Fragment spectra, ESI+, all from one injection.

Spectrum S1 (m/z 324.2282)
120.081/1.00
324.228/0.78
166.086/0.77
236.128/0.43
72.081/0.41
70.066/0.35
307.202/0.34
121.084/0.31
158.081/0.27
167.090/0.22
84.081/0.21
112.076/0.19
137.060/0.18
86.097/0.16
Best ion formula, uncertain: C17H30N3O3+. Estimated probability 0.53. It comes off at 29 s.
Annotated peaks: 324.228 = precursor; 307.202 = C17H27N2O3+ loss of NH3; 236.128 = C13H18NO3+ loss of C4H12N2; 166.086 = C9H12NO2+ loss of C8H18N2O; 158.081 = C7H12NO3+ loss of C10H18N2; 137.060 = C8H9O2+ loss of C9H21N3O; 120.081 = C8H10N+; 112.076 = C6H10NO+; 86.097 = C5H12N+; 84.081 = C5H10N+; 72.081 = C4H10N+; 70.066 = C4H8N+

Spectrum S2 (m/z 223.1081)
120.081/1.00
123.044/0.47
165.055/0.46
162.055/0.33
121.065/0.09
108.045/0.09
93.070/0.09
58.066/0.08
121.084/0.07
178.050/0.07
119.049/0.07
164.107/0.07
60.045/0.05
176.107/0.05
Likely formula C11H14N2O3 ([M+H]+, ion C11H15N2O3+). Class: Carboxylic acids and derivatives. Estimated probability 0.80. It comes off at 38 s.
Annotated peaks: 178.050 = C9H8NO3+ loss of C2H7N; 165.055 = C9H9O3+ loss of C2H6N2; 164.107 = C10H14NO+ loss of CHNO2; 162.055 = C9H8NO2+ loss of C2H7NO; 123.044 = C7H7O2+ loss of C4H8N2O; 121.065 = C8H9O+ loss of C3H6N2O2; 120.081 = C8H10N+ loss of C3H5NO3; 119.049 = C8H7O+ loss of C3H8N2O2; 108.045 = C6H6NO+ loss of C5H9NO2; 93.070 = C7H9+ loss of C4H6N2O3; 60.045 = C2H6NO+ loss of C9H9NO2; 58.066 = C3H8N+ loss of C8H7NO3

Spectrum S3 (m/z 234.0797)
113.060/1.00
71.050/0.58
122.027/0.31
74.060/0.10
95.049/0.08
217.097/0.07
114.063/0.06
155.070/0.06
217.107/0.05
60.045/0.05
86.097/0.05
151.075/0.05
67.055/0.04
Likely formula C9H15NO4S ([M+H]+, ion C9H16NO4S+). Class: Carboxylic acids and derivatives. Estimated probability 0.96. It comes off at 44 s.
Annotated peaks: 155.070 = C8H11O3+ loss of CH5NOS; 151.075 = C9H11O2+ loss of H5NO2S; 122.027 = C3H8NO2S+ loss of C6H8O2; 113.060 = C6H9O2+ loss of C3H7NO2S; 95.049 = C6H7O+ loss of C3H9NO3S; 86.097 = C5H12N+ loss of C4H4O4S; 74.060 = C3H8NO+ loss of C6H8O3S; 71.050 = C4H7O+ loss of C5H9NO3S; 67.055 = C5H7+ loss of C4H9NO4S; 60.045 = C2H6NO+ loss of C7H10O3S
Possible structures for C9H15NO4S [M+H]+ (probability): CC=CC(CC(=O)O)SCC(N)C(=O)O (in silico): 0.07; NC(CSCC=CCCC(=O)O)C(=O)O (in silico): 0.05; none of these: 0.88

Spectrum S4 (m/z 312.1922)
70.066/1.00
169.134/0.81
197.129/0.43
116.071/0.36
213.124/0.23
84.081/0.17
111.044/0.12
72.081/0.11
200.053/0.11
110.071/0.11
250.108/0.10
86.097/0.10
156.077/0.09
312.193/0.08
Likely formula C15H25N3O4 ([M+H]+, ion C15H26N3O4+). Estimated probability 0.95. It comes off at 45 s.
Annotated peaks: 312.193 = precursor; 213.124 = C10H17N2O3+ loss of C5H9NO; 197.129 = C10H17N2O2+ loss of C5H9NO2; 169.134 = C9H17N2O+ loss of C6H9NO3; 156.077 = C6H10N3O2+ loss of C9H16O2; 116.071 = C5H10NO2+ loss of C10H16N2O2; 111.044 = C6H7O2+; 110.071 = C5H8N3+; 86.097 = C5H12N+; 84.081 = C5H10N+; 72.081 = C4H10N+; 70.066 = C4H8N+
Possible structures for C15H25N3O4 [M+H]+ (probability): Val-pro-pro, CC(C)C(N)C(=O)N1CCCC1C(=O)N1CCCC1C(=O)O: 0.07; Pro-Val-Pro, CC(C)C(NC(=O)C1CCCN1)C(=O)N1CCCC1C(=O)O: 0.05; none of these: 0.88

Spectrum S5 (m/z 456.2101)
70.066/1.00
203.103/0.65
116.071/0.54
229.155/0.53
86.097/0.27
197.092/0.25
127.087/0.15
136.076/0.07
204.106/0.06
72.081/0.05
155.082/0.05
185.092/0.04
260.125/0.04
Likely formula C19H29N5O8 ([M+H]+, ion C19H30N5O8+). Class: Polypeptides. Estimated probability 0.95. It comes off at 53 s.
Annotated peaks: 260.125 = C10H18N3O5+ loss of C9H12N2O3; 229.155 = C11H21N2O3+; 203.103 = C8H15N2O4+; 197.092 = C9H13N2O3+; 185.092 = C8H13N2O3+; 155.082 = C7H11N2O2+; 136.076 = C8H10NO+; 127.087 = C6H11N2O+; 116.071 = C5H10NO2+; 86.097 = C5H12N+; 72.081 = C4H10N+; 70.066 = C4H8N+
Possible structures for C19H29N5O8 [M+H]+ (probability): CC(=O)NCC(=O)N1CCCC1C(=O)NCC(=O)N1CCCC1C(=O)NC(CO)C(=O)O (in silico): 0.13; none of these: 0.87

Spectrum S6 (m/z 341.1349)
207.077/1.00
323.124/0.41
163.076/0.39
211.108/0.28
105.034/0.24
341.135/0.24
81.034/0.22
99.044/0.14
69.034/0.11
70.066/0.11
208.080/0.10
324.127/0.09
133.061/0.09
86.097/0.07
Likely formula C15H20N2O7 ([M+H]+, ion C15H21N2O7+). Estimated probability 0.77. It comes off at 54 s.
Annotated peaks: 341.135 = precursor; 323.124 = C15H19N2O6+ loss of H2O; 211.108 = C10H15N2O3+ loss of C5H6O4; 207.077 = C10H11N2O3+ loss of C5H10O4; 163.076 = C10H11O2+ loss of C5H10N2O5; 133.061 = C4H9N2O3+; 105.034 = C7H5O+; 99.044 = C5H7O2+; 86.097 = C5H12N+; 81.034 = C5H5O+; 70.066 = C4H8N+; 69.034 = C4H5O+
Possible structures for C15H20N2O7 [M+H]+ (probability): Cc1cc2[nH]c(=O)c(=O)n(CC(O)C(O)C(O)CO)c2cc1CO (in silico): 0.09; Cc1cc2[nH]c(=O)c(=O)n(CC(O)C(O)C(O)CO)c2c(O)c1C (in silico): 0.03; none of these: 0.88

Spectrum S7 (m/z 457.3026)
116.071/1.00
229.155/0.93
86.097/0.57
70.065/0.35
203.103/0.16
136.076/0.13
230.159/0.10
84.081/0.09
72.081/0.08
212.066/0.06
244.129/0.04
Composition C22H41N4O6+; not identified further. Class: Carboxylic acids and derivatives. Estimated probability 0.99. It comes off at 57 s.
Annotated peaks: 244.129 = C10H18N3O4+; 229.155 = C11H21N2O3+; 212.066 = C8H10N3O4+; 203.103 = C8H15N2O4+; 136.076 = C8H10NO+; 116.071 = C5H10NO2+; 86.097 = C5H12N+; 84.081 = C5H10N+; 72.081 = C4H10N+; 70.065 = C4H8N+

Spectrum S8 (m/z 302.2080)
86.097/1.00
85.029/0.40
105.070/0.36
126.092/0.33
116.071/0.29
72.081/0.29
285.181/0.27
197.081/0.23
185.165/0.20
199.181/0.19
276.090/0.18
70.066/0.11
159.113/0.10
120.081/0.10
Best ion formula, uncertain: C14H28N3O4+. Estimated probability 0.55. It comes off at 57 s.
Annotated peaks: 285.181 = C14H25N2O4+ loss of NH3; 199.181 = C11H23N2O+ loss of C3H5NO3; 185.165 = C10H21N2O+ loss of C4H7NO3; 159.113 = C7H15N2O2+ loss of C7H13NO2; 126.092 = C7H12NO+ loss of C7H16N2O3; 120.081 = C8H10N+ loss of C6H18N2O4; 116.071 = C5H10NO2+ loss of C9H18N2O2; 105.070 = C8H9+ loss of C6H19N3O4; 86.097 = C5H12N+; 85.029 = C4H5O2+; 72.081 = C4H10N+; 70.066 = C4H8N+
Possible structures for C14H27N3O4 [M+H]+ (probability): Leu-Val-Ala, CC(C)CC(N)C(=O)NC(C(=O)NC(C)C(=O)O)C(C)C: 0.06; Ile-Gly-Ile, CCC(C)C(N)C(=O)NCC(=O)NC(C(=O)O)C(C)CC: 0.06; Leu-Ala-Val, CC(C)CC(N)C(=O)NC(C)C(=O)NC(C(=O)O)C(C)C: 0.03; Ile-Val-Ala, CCC(C)C(N)C(=O)NC(C(=O)NC(C)C(=O)O)C(C)C: 0.03; none of these: 0.82

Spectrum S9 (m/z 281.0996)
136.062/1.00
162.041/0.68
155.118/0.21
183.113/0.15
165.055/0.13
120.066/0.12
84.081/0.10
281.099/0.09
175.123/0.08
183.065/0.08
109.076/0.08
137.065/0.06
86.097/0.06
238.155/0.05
Likely formula C10H12N6O4 ([M+H]+, ion C10H13N6O4+). Estimated probability 0.99. It comes off at 57 s.
Annotated peaks: 281.099 = precursor; 162.041 = C6H4N5O+ loss of C4H9NO3; 136.062 = C5H6N5+ loss of C5H7NO4; 120.066 = C4H10NO3+ loss of C6H3N5O; 109.076 = C6H9N2+ loss of C4H4N4O4; 84.081 = C5H10N+ loss of C5H3N5O4
Possible structures for C10H12N6O4 [M+H]+ (probability): 3-hydroxy-2-(7H-purin-6-ylcarbamoylamino)butanoic acid, CC(O)C(NC(=O)Nc1ncnc2nc[nH]c12)C(=O)O: 0.44; none of these: 0.56

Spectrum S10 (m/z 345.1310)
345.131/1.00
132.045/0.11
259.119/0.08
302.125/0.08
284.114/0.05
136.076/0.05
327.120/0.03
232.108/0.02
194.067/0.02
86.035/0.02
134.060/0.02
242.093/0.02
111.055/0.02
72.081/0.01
Formula only (level 4): C15H16N6O4, [M+H]+. It comes off at 60 s.
Annotated peaks: 345.131 = precursor; 327.120 = C15H15N6O3+ loss of H2O; 302.125 = C14H16N5O3+ loss of HNCO; 284.114 = C14H14N5O2+ loss of CH3NO2; 259.119 = C13H15N4O2+ loss of C2H2N2O2; 242.093 = C13H12N3O2+ loss of C2H5N3O2; 232.108 = C12H14N3O2+ loss of C3H3N3O2; 194.067 = C7H8N5O2+ loss of C8H9NO2; 136.076 = C8H10NO+; 134.060 = C8H8NO+; 132.045 = C8H6NO+; 111.055 = C5H7N2O+; 72.081 = C4H10N+

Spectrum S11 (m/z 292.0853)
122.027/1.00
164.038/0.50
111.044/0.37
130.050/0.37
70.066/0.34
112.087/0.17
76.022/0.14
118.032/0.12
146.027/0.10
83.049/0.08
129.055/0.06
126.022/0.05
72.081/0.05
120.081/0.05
Likely formula C11H17NO6S ([M+H]+, ion C11H18NO6S+). Class: Carboxylic acids and derivatives. Estimated probability 0.97. It comes off at 64 s.
Annotated peaks: 164.038 = C5H10NO3S+ loss of C6H8O3; 146.027 = C5H8NO2S+ loss of C6H10O4; 130.050 = C5H8NO3+ loss of C6H10O3S; 129.055 = C6H9O3+ loss of C5H9NO3S; 126.022 = C2H8NO3S+ loss of C9H10O3; 122.027 = C3H8NO2S+ loss of C8H10O4; 120.081 = C8H10N+ loss of C3H8O6S; 118.032 = C4H8NOS+ loss of C7H10O5; 111.044 = C6H7O2+ loss of C5H11NO4S; 83.049 = C5H7O+; 76.022 = C2H6NS+; 72.081 = C4H10N+; 70.066 = C4H8N+

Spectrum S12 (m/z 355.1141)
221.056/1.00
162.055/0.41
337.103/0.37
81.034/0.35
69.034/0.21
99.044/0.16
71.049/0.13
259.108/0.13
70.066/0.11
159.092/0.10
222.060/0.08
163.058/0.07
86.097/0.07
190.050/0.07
C15H19N2O8+ fits the precursor and fragments; [M+H]+ of C15H18N2O8. Structure not assigned. It comes off at 69 s.
Annotated peaks: 337.103 = C15H17N2O7+ loss of H2O; 259.108 = C14H15N2O3+ loss of CH4O5; 221.056 = C10H9N2O4+ loss of C5H10O4; 190.050 = C10H8NO3+ loss of C5H11NO5; 162.055 = C9H8NO2+ loss of C6H11NO6; 159.092 = C10H11N2+ loss of C5H8O8; 99.044 = C5H7O2+; 86.097 = C5H12N+; 81.034 = C5H5O+; 71.049 = C4H7O+; 70.066 = C4H8N+; 69.034 = C4H5O+

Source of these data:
Organism: Mus musculus
Instrument: Q Exactive
Study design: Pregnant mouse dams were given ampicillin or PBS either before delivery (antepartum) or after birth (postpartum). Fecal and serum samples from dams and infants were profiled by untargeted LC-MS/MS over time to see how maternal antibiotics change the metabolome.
Sample metadata: method: C18 positive mode DDA Q Exactive; material: feces
Dataset: Maternal Infant Mouse Antibiotics
